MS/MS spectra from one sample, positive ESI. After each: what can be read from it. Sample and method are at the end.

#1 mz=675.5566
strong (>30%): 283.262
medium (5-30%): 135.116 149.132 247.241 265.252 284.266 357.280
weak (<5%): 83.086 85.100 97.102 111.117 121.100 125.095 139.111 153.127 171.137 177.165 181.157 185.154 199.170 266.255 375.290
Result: Unknown. Observed at 4.9 min.

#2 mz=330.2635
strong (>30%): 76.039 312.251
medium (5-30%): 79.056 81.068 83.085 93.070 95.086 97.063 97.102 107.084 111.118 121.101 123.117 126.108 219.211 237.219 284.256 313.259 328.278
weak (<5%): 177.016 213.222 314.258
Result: Level 3: C18H35NO4 | [M+H]+ | 3-hydroxyhexadecanoyl glycine or isomer | CCCCCCCCCCCCCC(O)CC(=O)NCC(=O)O Chain isomers are possible. Belongs to Organic acids and derivatives / Carboxylic acids and derivatives. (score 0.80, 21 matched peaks). Observed at 4.3 min.
Peak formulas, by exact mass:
76.039 C2H6NO2+
83.085 C6H11+
93.070 C7H9+
95.086 C7H11+
97.102 C7H13+
107.084 C8H11+
121.101 C9H13+
123.117 C9H15+
312.251 C18H34NO3+ (loss of H2O)

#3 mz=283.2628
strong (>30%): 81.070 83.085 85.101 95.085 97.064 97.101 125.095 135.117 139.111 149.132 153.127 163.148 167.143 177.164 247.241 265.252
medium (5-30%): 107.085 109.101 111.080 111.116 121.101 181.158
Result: Composition C18H35O2+; not identified further. Observed at 4.9 min.
Peak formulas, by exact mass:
81.070 C6H9+
83.085 C6H11+
85.101 C6H13+ (loss of C12H22O2)
95.085 C7H11+ (loss of C11H24O2)
97.064 C6H9O+ (loss of C12H26O)
97.101 C7H13+ (loss of C11H22O2)
107.085 C8H11+ (loss of C10H24O2)
109.101 C8H13+ (loss of C10H22O2)
111.080 C7H11O+ (loss of C11H24O)
111.116 C8H15+ (loss of C10H20O2)
121.101 C9H13+ (loss of C9H22O2)
125.095 C8H13O+ (loss of C10H22O)
135.117 C10H15+ (loss of C8H20O2)
139.111 C9H15O+ (loss of C9H20O)
149.132 C11H17+ (loss of C7H18O2)
153.127 C10H17O+ (loss of C8H18O)
167.143 C11H19O+ (loss of C7H16O)
181.158 C12H21O+ (loss of C6H14O)
247.241 C18H31+ (loss of 2 H2O)
265.252 C18H33O+ (loss of H2O)

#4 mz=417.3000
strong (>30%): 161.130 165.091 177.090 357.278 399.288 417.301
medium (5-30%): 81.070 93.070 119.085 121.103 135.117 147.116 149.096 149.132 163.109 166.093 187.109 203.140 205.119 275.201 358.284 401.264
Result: Composition C26H41O4+; not identified further. Observed at 4.8 min.
Chance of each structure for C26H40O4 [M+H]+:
CC(=O)OC1CCC2(C)C(=CCC3C2CCC2(C)C(C(C)CCC(=O)O)CCC32)C1 0.09
CC(=O)OC1CCC2(C)C3C(=O)CC4(C)C(C(C)=O)CCC4(C)C3CCC2C1(C)C 0.04
not listed 0.87
Peak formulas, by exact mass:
81.070 C6H9+
93.070 C7H9+
119.085 C9H11+
135.117 C10H15+
147.116 C11H15+
149.096 C10H13O+
149.132 C11H17+
165.091 C10H13O2+
177.090 C11H13O2+
357.278 C24H37O2+ (loss of C2H4O2)
399.288 C26H39O3+ (loss of H2O)
417.301 precursor

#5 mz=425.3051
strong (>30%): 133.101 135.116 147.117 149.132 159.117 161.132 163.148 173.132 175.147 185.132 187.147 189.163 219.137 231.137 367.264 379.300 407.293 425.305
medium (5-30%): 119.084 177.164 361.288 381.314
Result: Composition C28H41O3+; not identified further. Observed at 5.2 min.
Peak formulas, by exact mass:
119.084 C9H11+
133.101 C10H13+
135.116 C10H15+
147.117 C11H15+
149.132 C11H17+
159.117 C12H15+
161.132 C12H17+
163.148 C12H19+
173.132 C13H17+
175.147 C13H19+
185.132 C14H17+
187.147 C14H19+
189.163 C14H21+
219.137 C14H19O2+
231.137 C15H19O2+ (loss of C13H22O)
361.288 C27H37+ (loss of CH2O2 + H2O)
379.300 C27H39O+ (loss of CH2O2)
381.314 C27H41O+ (loss of CO2)
407.293 C28H39O2+ (loss of H2O)
425.305 precursor

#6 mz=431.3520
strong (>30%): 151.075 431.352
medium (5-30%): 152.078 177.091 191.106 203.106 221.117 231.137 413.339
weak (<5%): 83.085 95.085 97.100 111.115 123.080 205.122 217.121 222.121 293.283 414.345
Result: Composition C28H47O3+; not identified further. Observed at 5.2 min.
Peak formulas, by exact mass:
123.080 C8H11O+
151.075 C9H11O2+
177.091 C11H13O2+
191.106 C12H15O2+
203.106 C13H15O2+
205.122 C13H17O2+
217.121 C14H17O2+
221.117 C13H17O3+
231.137 C15H19O2+
413.339 C28H45O2+ (loss of H2O)
431.352 precursor

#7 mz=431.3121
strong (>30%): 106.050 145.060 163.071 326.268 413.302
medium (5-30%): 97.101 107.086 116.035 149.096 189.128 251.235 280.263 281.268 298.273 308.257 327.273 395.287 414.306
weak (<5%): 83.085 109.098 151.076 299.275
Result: C22H43N2O6+; most likely C22H42N2O6 as [M+H]+. No structure assigned. Observed at 4.2 min.
Chance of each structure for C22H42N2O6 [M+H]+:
N-3-hydroxy-13-methyl-hexadecanoyl glycyl-serine, CC(C)CCCCCCCCCCCC(O)CC(=O)NCC(=O)NC(CO)C(=O)O 0.46
CCCCCCCCCCCCCCC(O)CC(=O)NCC(=O)NC(CO)C(=O)O (in silico) 0.04
not listed 0.50
Peak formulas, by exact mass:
83.085 C6H11+
97.101 C7H13+
106.050 C3H8NO3+
145.060 C5H9N2O3+
149.096 C10H13O+
151.076 C9H11O2+
163.071 C5H11N2O4+
280.263 C18H34NO+ (loss of C4H9NO5)
298.273 C18H36NO2+ (loss of C4H7NO4)
308.257 C19H34NO2+ (loss of C3H9NO4)
326.268 C19H36NO3+ (loss of C3H7NO3)
395.287 C22H39N2O4+ (loss of 2 H2O)

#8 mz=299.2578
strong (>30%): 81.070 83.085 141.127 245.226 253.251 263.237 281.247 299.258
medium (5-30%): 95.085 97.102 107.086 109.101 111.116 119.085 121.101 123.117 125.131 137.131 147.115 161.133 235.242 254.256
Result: Composition C18H35O3+; not identified further. Observed at 5.1 min.
Peak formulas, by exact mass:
81.070 C6H9+
83.085 C6H11+
95.085 C7H11+
97.102 C7H13+
107.086 C8H11+ (loss of C10H24O3)
109.101 C8H13+ (loss of C10H22O3)
111.116 C8H15+ (loss of C10H20O3)
119.085 C9H11+ (loss of C9H24O3)
121.101 C9H13+ (loss of C9H22O3)
123.117 C9H15+ (loss of C9H20O3)
125.131 C9H17+ (loss of C9H18O3)
141.127 C9H17O+ (loss of C9H18O2)
161.133 C12H17+ (loss of C6H18O3)
235.242 C17H31+ (loss of CH2O2 + H2O)
245.226 C18H29+ (loss of 3 H2O)
253.251 C17H33O+ (loss of CH2O2)
263.237 C18H31O+ (loss of 2 H2O)
281.247 C18H33O2+ (loss of H2O)
299.258 precursor

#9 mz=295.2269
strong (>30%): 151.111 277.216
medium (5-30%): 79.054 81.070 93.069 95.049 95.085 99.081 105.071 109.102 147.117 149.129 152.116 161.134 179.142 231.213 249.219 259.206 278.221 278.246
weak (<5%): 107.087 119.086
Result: Composition C18H31O3+; not identified further. Observed at 4.5 min.
Peak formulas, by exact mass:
79.054 C6H7+
81.070 C6H9+
93.069 C7H9+
95.049 C6H7O+
95.085 C7H11+
99.081 C6H11O+ (loss of C12H20O2)
119.086 C9H11+ (loss of C9H20O3)
151.111 C10H15O+ (loss of C8H16O2)
179.142 C12H19O+ (loss of C6H12O2)
259.206 C18H27O+ (loss of 2 H2O)
277.216 C18H29O2+ (loss of H2O)

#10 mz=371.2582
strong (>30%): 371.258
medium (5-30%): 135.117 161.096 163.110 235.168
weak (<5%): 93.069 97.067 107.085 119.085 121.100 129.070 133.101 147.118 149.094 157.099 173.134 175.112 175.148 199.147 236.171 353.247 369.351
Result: Composition C24H35O3+; not identified further. Observed at 4.3 min.
Peak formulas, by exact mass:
107.085 C8H11+
119.085 C9H11+
121.100 C9H13+
129.070 C10H9+
133.101 C10H13+
135.117 C10H15+
161.096 C11H13O+
175.148 C13H19+ (loss of C11H16O3)
199.147 C15H19+ (loss of C9H16O3)
235.168 C15H23O2+ (loss of C9H12O)
353.247 C24H33O2+ (loss of H2O)
371.258 precursor

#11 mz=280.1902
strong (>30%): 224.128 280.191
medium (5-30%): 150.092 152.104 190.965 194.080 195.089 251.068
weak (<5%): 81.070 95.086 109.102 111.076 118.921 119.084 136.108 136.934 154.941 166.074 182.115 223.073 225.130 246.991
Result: C16H26NO3+; most likely C16H25NO3 as [M+H]+. No structure assigned. Observed at 4.3 min.
Chance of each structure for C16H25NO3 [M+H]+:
Axomadol, COc1cccc(C2(O)CC(O)CCC2CN(C)C)c1 0.32
not listed 0.68
Peak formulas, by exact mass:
81.070 C6H9+ (loss of C10H17NO3)
150.092 C9H12NO+ (loss of C7H14O2)
194.080 C10H12NO3+ (loss of C6H14)
195.089 C10H13NO3+•
224.128 C12H18NO3+ (loss of C4H8)
280.191 precursor

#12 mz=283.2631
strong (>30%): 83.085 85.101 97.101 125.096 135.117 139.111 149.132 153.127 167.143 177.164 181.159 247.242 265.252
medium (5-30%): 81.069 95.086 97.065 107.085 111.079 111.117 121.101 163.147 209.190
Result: Composition C18H35O2+; not identified further. Observed at 4.9 min.
Peak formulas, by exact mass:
81.069 C6H9+
83.085 C6H11+
85.101 C6H13+ (loss of C12H22O2)
95.086 C7H11+ (loss of C11H24O2)
97.065 C6H9O+ (loss of C12H26O)
97.101 C7H13+ (loss of C11H22O2)
107.085 C8H11+ (loss of C10H24O2)
111.079 C7H11O+ (loss of C11H24O)
121.101 C9H13+ (loss of C9H22O2)
125.096 C8H13O+ (loss of C10H22O)
135.117 C10H15+ (loss of C8H20O2)
139.111 C9H15O+ (loss of C9H20O)
149.132 C11H17+ (loss of C7H18O2)
153.127 C10H17O+ (loss of C8H18O)
167.143 C11H19O+ (loss of C7H16O)
181.159 C12H21O+ (loss of C6H14O)
247.242 C18H31+ (loss of 2 H2O)
265.252 C18H33O+ (loss of H2O)

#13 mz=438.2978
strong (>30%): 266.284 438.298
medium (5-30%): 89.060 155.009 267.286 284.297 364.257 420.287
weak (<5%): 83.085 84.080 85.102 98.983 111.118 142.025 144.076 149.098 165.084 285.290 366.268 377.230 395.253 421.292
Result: Tentative: LPE O-16:1 (C21H44NO6P, [M+H]+). Double-bond position and branching are not determined. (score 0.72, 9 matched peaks). Observed at 4.3 min.
Peak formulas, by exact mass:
84.080 C5H10N+
98.983 H4O4P+
142.025 C2H9NO4P+
155.009 C3H8O5P+
266.284 C18H36N+ (loss of C3H9O6P)
438.298 precursor

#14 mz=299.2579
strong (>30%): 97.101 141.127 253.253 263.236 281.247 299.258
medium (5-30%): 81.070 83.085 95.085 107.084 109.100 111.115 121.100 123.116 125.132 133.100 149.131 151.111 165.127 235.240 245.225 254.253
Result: Composition C18H35O3+; not identified further. Observed at 5.1 min.
Peak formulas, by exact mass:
81.070 C6H9+
83.085 C6H11+
95.085 C7H11+
97.101 C7H13+
109.100 C8H13+ (loss of C10H22O3)
111.115 C8H15+ (loss of C10H20O3)
121.100 C9H13+ (loss of C9H22O3)
123.116 C9H15+ (loss of C9H20O3)
125.132 C9H17+ (loss of C9H18O3)
133.100 C10H13+ (loss of C8H22O3)
141.127 C9H17O+ (loss of C9H18O2)
149.131 C11H17+ (loss of C7H18O3)
151.111 C10H15O+ (loss of C8H20O2)
235.240 C17H31+ (loss of CH2O2 + H2O)
245.225 C18H29+ (loss of 3 H2O)
253.253 C17H33O+ (loss of CH2O2)
263.236 C18H31O+ (loss of 2 H2O)
281.247 C18H33O2+ (loss of H2O)
299.258 precursor

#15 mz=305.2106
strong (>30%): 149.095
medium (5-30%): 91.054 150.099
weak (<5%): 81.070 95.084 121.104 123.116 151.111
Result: C19H29O3+; most likely C19H28O3 as [M+H]+. No structure assigned. Observed at 4.8 min.
Peak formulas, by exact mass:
91.054 C7H7+
149.095 C10H13O+ (loss of C9H16O2)

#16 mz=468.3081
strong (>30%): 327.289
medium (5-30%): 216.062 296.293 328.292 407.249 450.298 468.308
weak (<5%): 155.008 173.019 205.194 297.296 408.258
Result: Fragments are those of a lysophosphatidylethanolamine. Mass fits LPE 17:0, C22H46NO7P, as [M+H]+. Observed at 4.4 min.
Peak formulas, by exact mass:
216.062 C5H15NO6P+
296.293 C19H38NO+ (loss of C3H9O6P)
327.289 C20H39O3+ (loss of C2H8NO4P)
450.298 C22H45NO6P+ (loss of H2O)
468.308 precursor

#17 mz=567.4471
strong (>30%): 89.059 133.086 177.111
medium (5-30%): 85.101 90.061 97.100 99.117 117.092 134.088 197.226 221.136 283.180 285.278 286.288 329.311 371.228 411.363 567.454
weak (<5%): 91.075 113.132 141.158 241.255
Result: C30H63O9+; most likely C30H62O9 as [M+H]+. No structure assigned. Likely class: Organooxygen compounds. Observed at 5.2 min.
Chance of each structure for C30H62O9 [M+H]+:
CCCCCCCCCCCCCCOCCOCCOCCOCCOCCOCCOCCOCCO 0.49
not listed 0.51
Peak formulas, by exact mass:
85.101 C6H13+
89.059 C4H9O2+
91.075 C4H11O2+
97.100 C7H13+
99.117 C7H15+
113.132 C8H17+
133.086 C6H13O3+
177.111 C8H17O4+
197.226 C14H29+
285.278 C18H37O2+

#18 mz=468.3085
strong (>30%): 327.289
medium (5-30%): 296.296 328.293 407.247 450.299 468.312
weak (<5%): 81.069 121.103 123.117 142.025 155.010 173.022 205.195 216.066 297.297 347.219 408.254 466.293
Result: LPE 17:0, C22H46NO7P, [M+H]+; lysophosphatidylethanolamine by its class-specific fragments. Observed at 4.4 min.
Peak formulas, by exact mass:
155.010 C3H8O5P+
327.289 C20H39O3+ (loss of C2H8NO4P)
468.312 precursor

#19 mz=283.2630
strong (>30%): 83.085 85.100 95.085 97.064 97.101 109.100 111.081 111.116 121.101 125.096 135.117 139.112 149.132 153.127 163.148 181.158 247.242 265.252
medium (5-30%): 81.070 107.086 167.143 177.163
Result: Composition C18H35O2+; not identified further. Observed at 4.9 min.
Peak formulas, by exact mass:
81.070 C6H9+
83.085 C6H11+
85.100 C6H13+ (loss of C12H22O2)
95.085 C7H11+ (loss of C11H24O2)
97.064 C6H9O+ (loss of C12H26O)
97.101 C7H13+ (loss of C11H22O2)
107.086 C8H11+ (loss of C10H24O2)
109.100 C8H13+ (loss of C10H22O2)
111.081 C7H11O+ (loss of C11H24O)
111.116 C8H15+ (loss of C10H20O2)
121.101 C9H13+ (loss of C9H22O2)
125.096 C8H13O+ (loss of C10H22O)
135.117 C10H15+ (loss of C8H20O2)
139.112 C9H15O+ (loss of C9H20O)
149.132 C11H17+ (loss of C7H18O2)
153.127 C10H17O+ (loss of C8H18O)
167.143 C11H19O+ (loss of C7H16O)
181.158 C12H21O+ (loss of C6H14O)
247.242 C18H31+ (loss of 2 H2O)
265.252 C18H33O+ (loss of H2O)

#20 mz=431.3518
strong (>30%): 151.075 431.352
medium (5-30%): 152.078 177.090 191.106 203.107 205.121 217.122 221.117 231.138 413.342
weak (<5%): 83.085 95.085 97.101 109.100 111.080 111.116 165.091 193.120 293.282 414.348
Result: Composition C28H47O3+; not identified further. Likely class: Prenol lipids. Observed at 5.3 min.
Peak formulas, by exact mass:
151.075 C9H11O2+
177.090 C11H13O2+
191.106 C12H15O2+
203.107 C13H15O2+
205.121 C13H17O2+
217.122 C14H17O2+
221.117 C13H17O3+
231.138 C15H19O2+
431.352 precursor

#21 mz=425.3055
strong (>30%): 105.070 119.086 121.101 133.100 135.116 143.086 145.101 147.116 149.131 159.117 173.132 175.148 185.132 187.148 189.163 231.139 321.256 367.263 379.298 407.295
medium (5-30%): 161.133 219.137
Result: Level 3: related to the [M+H-H2O]+ ion of Maslinic acid, CC1(C)CCC2(C(=O)O)CCC3(C)C(=CCC4C5(C)CC(O)C(O)C(C)(C)C5CCC43C)C2C1, with -C2H6 (-30.0470 Da). That gives C28H41O3+. The scaffold is a hypothesis. Observed at 5.2 min.
Peak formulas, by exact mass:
105.070 C8H9+
119.086 C9H11+
121.101 C9H13+
133.100 C10H13+
135.116 C10H15+
143.086 C11H11+
145.101 C11H13+
147.116 C11H15+
159.117 C12H15+
161.133 C12H17+
173.132 C13H17+
175.148 C13H19+
185.132 C14H17+
187.148 C14H19+
189.163 C14H21+
379.298 C27H39O+ (loss of CH2O2)

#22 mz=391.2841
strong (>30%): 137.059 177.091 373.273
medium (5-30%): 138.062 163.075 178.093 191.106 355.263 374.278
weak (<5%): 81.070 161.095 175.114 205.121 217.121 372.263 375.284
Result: Composition C24H39O4+; not identified further. Observed at 5.1 min.
Peak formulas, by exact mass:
137.059 C8H9O2+
163.075 C10H11O2+
177.091 C11H13O2+
191.106 C12H15O2+
205.121 C13H17O2+ (loss of C11H22O2)
373.273 C24H37O3+ (loss of H2O)

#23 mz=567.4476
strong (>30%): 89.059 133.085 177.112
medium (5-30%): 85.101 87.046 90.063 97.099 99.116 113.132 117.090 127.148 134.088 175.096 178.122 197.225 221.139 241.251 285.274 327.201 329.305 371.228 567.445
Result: C30H63O9+; most likely C30H62O9 as [M+H]+. No structure assigned. Observed at 5.2 min.
Chance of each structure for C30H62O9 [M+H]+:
CCCCCCCCCCCCCCOCCOCCOCCOCCOCCOCCOCCOCCO 0.49
not listed 0.51
Peak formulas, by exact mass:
85.101 C6H13+
89.059 C4H9O2+
99.116 C7H15+
113.132 C8H17+
117.090 C6H13O2+
127.148 C9H19+
133.085 C6H13O3+
175.096 C8H15O4+
177.112 C8H17O4+
197.225 C14H29+
241.251 C16H33O+
327.201 C14H31O8+
329.305 C20H41O3+
371.228 C16H35O9+ (loss of C14H28)
567.445 precursor

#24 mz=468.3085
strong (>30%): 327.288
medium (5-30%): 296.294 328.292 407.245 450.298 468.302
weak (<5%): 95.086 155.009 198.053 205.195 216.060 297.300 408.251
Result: lysophosphatidylethanolamine; LPE 17:0; C22H46NO7P; [M+H]+. Observed at 4.4 min.
Peak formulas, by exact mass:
296.294 C19H38NO+ (loss of C3H9O6P)
327.288 C20H39O3+ (loss of C2H8NO4P)
450.298 C22H45NO6P+ (loss of H2O)
468.302 precursor

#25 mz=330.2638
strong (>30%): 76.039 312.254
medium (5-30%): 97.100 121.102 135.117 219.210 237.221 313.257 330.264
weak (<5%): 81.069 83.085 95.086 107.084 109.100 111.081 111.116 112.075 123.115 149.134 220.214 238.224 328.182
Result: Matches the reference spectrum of 3-hydroxyhexadecanoyl glycine. Formula C18H35NO4, ion [M+H]+, structure CCCCCCCCCCCCCC(O)CC(=O)NCC(=O)O. Branching and double-bond position are not determined by this spectrum. Observed at 4.4 min.
Peak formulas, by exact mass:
76.039 C2H6NO2+
81.069 C6H9+
83.085 C6H11+
95.086 C7H11+
97.100 C7H13+
111.081 C7H11O+
111.116 C8H15+
112.075 C6H10NO+
121.102 C9H13+
135.117 C10H15+ (loss of C8H21NO4)
219.210 C16H27+ (loss of C2H9NO4)
237.221 C16H29O+ (loss of C2H7NO3)
330.264 precursor

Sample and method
Sample origin: Homo sapiens
Instrument: maXis
Study design: Fecal swab extracts from citizen-science participants were profiled by untargeted LC-MS/MS. The design compares people who reported no antibiotic use in the past year with those who used antibiotics recently.
Sample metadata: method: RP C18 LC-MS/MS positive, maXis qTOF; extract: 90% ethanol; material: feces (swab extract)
Project: AMG 500 antibiotics 09222016
Keywords: Fecal, American Gut, antibiotic
